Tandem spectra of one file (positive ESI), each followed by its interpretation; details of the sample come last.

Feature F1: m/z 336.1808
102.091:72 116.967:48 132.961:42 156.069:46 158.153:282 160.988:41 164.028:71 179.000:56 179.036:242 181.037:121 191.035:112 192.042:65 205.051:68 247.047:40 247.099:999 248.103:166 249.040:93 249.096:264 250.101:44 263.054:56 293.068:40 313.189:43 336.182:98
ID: Best structure, with high confidence: Hydroxychloroquine, CCN(CCO)CCCC(C)Nc1ccnc2cc(Cl)ccc12 (C18H26ClN3O, [M+H]+). Likely class: Quinolines and derivatives. (p = 0.91). RT 1.3 min.
Possible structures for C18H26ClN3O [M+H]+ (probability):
  Hydroxychloroquine, CCN(CCO)CCCC(C)Nc1ccnc2cc(Cl)ccc12 0.91
  other 0.09
Peaks:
  102.091 C5H12NO+ (piece *CN(CC)CCO)
  158.153 C9H20NO+ (piece *C(C)CCCN(CC)CCO)
  179.000 C8H4ClN2O+
  179.036 C9H8ClN2+ (piece *Nc1ccnc2cc(Cl)ccc12)
  191.035 C10H8ClN2+
  205.051 C11H10ClN2+ (piece *C(C)Nc1ccnc2cc(Cl)ccc12)
  247.099 C14H16ClN2+ (piece *CCCC(C)Nc1ccnc2cc(Cl)ccc12)
  336.182 precursor

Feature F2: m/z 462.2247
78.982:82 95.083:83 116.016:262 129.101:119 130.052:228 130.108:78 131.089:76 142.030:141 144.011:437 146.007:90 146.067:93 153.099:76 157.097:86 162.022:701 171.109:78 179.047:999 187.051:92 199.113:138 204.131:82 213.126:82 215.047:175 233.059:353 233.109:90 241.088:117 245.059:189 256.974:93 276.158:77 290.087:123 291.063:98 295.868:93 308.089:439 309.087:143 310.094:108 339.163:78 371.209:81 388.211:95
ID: Likely formula C20H35N3O7S ([M+H]+, ion C20H36N3O7S+). Likely class: Carboxylic acids and derivatives. (p = 0.97). RT 4.5 min.
Possible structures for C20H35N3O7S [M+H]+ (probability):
  CCCCCCCCCC(=O)NC(CCC(=O)NC(CS)C(=O)NCC(=O)O)C(=O)O 0.26
  other 0.74
Peaks:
  116.016 C4H6NOS+
  129.101 C6H13N2O+
  131.089 C7H15S+
  144.011 C5H6NO2S+
  157.097 C7H13N2O2+
  162.022 C5H8NO3S+
  187.051 C10H7N2O2+
  213.126 C15H17O+
  233.109 C13H17N2S+
  241.088 C12H17O3S+
  276.158 C16H22NO3+
  291.063 C10H15N2O6S+
  308.089 C10H18N3O6S+
  339.163 C18H27O4S+

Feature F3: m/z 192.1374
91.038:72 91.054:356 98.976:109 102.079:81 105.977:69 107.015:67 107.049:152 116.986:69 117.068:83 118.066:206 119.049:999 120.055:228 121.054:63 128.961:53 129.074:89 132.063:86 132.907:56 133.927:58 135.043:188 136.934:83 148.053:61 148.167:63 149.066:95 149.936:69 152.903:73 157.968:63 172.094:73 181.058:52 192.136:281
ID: Likely formula C12H17NO ([M+H]+, ion C12H18NO+). Likely class: Benzene and substituted derivatives. (p = 0.98). RT 6.0 min.
Possible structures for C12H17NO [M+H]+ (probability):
  DEET, CCN(CC)C(=O)c1cccc(C)c1 0.28
  N,N-diethyl-4-methylbenzamide, CCN(CC)C(=O)c1ccc(C)cc1 0.09
  N,N-diethyl-2-methylbenzamide, CCN(CC)C(=O)c1ccccc1C 0.04
  other 0.59
Peaks:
  91.054 C7H7+
  107.049 C7H7O+ (C5H11N lost)
  118.066 C8H8N+ (C4H10O lost)
  119.049 C8H7O+ (C4H11N lost)
  192.136 precursor

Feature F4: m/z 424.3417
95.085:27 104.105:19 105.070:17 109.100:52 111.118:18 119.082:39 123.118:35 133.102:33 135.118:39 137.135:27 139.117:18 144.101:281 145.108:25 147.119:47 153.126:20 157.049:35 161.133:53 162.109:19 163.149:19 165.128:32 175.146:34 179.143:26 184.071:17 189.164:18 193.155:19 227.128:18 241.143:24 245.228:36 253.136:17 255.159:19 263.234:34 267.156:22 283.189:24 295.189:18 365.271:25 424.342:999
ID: The ion is C25H46NO4+. Likely class: Fatty Acyls. (p = 1.00). RT 8.9 min.
Peaks:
  95.085 C7H11+
  105.070 C8H9+
  109.100 C8H13+
  111.118 C8H15+
  123.118 C9H15+
  133.102 C10H13+
  144.101 C7H14NO2+
  153.126 C10H17O+
  157.049 C7H9O4+
  161.133 C12H17+
  163.149 C12H19+
  165.128 C11H17O+
  175.146 C13H19+
  179.143 C12H19O+
  189.164 C14H21+
  227.128 C12H19O4+
  241.143 C13H21O4+
  255.159 C14H23O4+
  263.234 C18H31O+
  267.156 C15H23O4+
  283.189 C16H27O4+
  295.189 C17H27O4+
  365.271 C22H37O4+ (C3H9N lost)
  424.342 precursor

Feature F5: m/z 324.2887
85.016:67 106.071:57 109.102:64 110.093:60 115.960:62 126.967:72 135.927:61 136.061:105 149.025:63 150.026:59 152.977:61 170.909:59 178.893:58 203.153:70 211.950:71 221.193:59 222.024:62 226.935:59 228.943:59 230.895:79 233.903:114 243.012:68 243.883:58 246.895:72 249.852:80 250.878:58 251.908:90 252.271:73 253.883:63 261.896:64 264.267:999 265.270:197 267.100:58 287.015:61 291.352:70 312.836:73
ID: The ion is C20H38NO2+. (p = 0.94). RT 9.4 min.
Peaks:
  264.267 C18H34N+ (C2H4O2 lost)

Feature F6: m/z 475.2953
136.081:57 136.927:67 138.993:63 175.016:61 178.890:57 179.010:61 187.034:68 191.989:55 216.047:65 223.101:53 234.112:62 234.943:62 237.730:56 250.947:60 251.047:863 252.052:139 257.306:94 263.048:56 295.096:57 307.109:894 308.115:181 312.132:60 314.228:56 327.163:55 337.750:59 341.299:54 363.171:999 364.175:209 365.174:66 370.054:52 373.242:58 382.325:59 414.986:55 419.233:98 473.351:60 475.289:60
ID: Likely formula C28H43O4P ([M+H]+, ion C28H44O4P+). (p = 0.94). RT 11.9 min.
Possible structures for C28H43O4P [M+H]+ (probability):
  bis(2,4-ditert-butylphenyl) hydrogen phosphate, CC(C)(C)c1ccc(OP(=O)(O)Oc2ccc(C(C)(C)C)cc2C(C)(C)C)c(C(C)(C)C)c1 0.39
  other 0.61
Peaks:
  307.109 C16H20O4P+
  363.171 C20H28O4P+
  419.233 C24H36O4P+ (C4H8 lost)

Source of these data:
Species: Homo sapiens
Instrument: maXis
Sample: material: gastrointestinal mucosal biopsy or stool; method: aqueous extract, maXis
Data set: Human dataset
